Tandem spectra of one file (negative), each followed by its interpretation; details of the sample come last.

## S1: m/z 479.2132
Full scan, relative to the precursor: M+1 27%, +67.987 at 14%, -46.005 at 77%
{"x": [59.0140,71.0138,73.0296,101.0245,155.1083,183.1030,225.1502,227.1292,269.1396,287.1505], "height": [88,7,11,6,8,8,10,35,14,100], "annotation": ["C2H3O2-","C3H3O2-","C3H5O2-","C4H5O3-","C9H15O2-","C10H15O3-","C13H21O3-","C12H19O4-","C14H21O5-","C14H23O6-"]}
ID: Ion formula C21H35O12-; adduct and structure open. Confidence 1.00. Elutes at 361 s. CE 60.

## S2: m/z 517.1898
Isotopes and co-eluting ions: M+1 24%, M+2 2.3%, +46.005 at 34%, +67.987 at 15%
{"x": [59.0139,68.9959,73.0296,101.0245,189.0901,227.1293,249.1111,287.1508,309.1322,351.1430], "height": [53,13,11,12,39,26,100,11,22,22], "annotation": ["C2H3O2-","CH2NaO2-","C3H5O2-","C4H5O3-","C10H14NaO2-","C12H19O4-","C12H18NaO4-","C14H23O6-","C14H22NaO6-","C16H24NaO7-"]}
ID: Likely formula C20H34O11 ([M-H+HCOONa]-, ion C21H34NaO13-). Another ion of the same compound would help confirm this. Confidence 0.91. Elutes at 360 s. CE 60.

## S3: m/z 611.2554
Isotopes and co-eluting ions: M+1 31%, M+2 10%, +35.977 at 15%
{"x": [59.0139,68.9957,71.0137,89.0245,101.0247,113.0246,225.1506,227.1299,287.1520,341.1096], "height": [100,18,23,23,16,12,13,37,36,21], "annotation": ["C2H3O2-","","C3H3O2-","C3H5O3-","C4H5O3-","C5H5O3-","C13H21O3-","C12H19O4-","","C12H21O11-"]}
ID: Likely formula C26H44O16 ([M-H]-, ion C26H43O16-). Confidence 0.94. Elutes at 360 s. CE 60.

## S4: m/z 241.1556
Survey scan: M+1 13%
{"x": [78.9591,83.0504,100.0769,101.0609,112.0771,195.1500,196.1353,202.1463,213.1623,233.8831], "height": [7,8,52,100,17,21,14,4,11,5], "annotation": ["","C5H7O-","C5H10NO-","C5H9O2-","C6H10NO-","C11H19N2O- (loss of CH2O2)","C11H18NO2- (loss of CH3NO)","","",""]}
ID: Ion formula C12H21N2O3-; adduct and structure open. Confidence 0.97. Elutes at 359 s. CE 60.

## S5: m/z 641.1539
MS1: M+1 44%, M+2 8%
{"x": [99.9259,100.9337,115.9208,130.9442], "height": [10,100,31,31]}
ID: Unassigned. Elutes at 360 s. CE 60.

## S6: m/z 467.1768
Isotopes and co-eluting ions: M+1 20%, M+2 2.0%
{"x": [59.0139,71.0139,73.0296,83.0140,85.0660,101.0245,113.0245,113.0608,115.0402,129.0557], "height": [73,23,63,47,100,28,16,23,18,9], "annotation": ["C2H3O2-","C3H3O2-","C3H5O2-","C4H3O2-","C5H9O-","C4H5O3-","C5H5O3-","C6H9O2-","C5H7O3-","C6H9O3-"]}
ID: Ion formula C19H31O13-; adduct and structure open. Confidence 0.98. Elutes at 362 s. CE 60.

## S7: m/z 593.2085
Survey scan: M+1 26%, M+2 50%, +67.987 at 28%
{"x": [59.0139,68.9957,87.0088,121.0296,149.0245,150.0323,164.0480,165.0558,195.0665,309.0984], "height": [11,5,6,20,71,85,19,100,9,24], "annotation": ["C2H3O2-","","C3H3O3-","C7H5O2-","C8H5O3-","C8H6O3-•","C9H8O3-•","C9H9O3-","C10H11O4-","C15H17O7-"]}
ID: Tentative composition C25H37O16-. Confidence 0.76. Elutes at 358 s. CE 60.

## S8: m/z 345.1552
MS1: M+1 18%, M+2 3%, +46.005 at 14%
{"x": [59.0139,71.0139,73.0296,83.0138,85.0296,89.0244,101.0245,113.0246,121.1026,345.1551], "height": [100,53,19,11,28,18,41,19,7,20], "annotation": ["C2H3O2-","C3H3O2-","C3H5O2-","C4H3O2-","C4H5O2-","C3H5O3-","C4H5O3-","C5H5O3-","C9H13-","C16H25O8- precursor"]}
ID: Likely formula C16H26O8 ([M-H]-, ion C16H25O8-). Confidence 0.99. Elutes at 358 s. CE 60.

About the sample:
Sample origin: Quercus ilex
MS platform: Thermo Q Exactive Orbitrap
Study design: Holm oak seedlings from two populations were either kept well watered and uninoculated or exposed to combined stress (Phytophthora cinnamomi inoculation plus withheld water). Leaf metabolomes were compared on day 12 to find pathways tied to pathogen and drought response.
Run details: treatment: combined stress (P. cinnamomi inoculation plus drought); method: negative mode; material: leaf; time: day 12; chromatography: Reversed phase; ACQUITY UPLC BEH C18 (100 x 2.1mm,1.7um)
Study: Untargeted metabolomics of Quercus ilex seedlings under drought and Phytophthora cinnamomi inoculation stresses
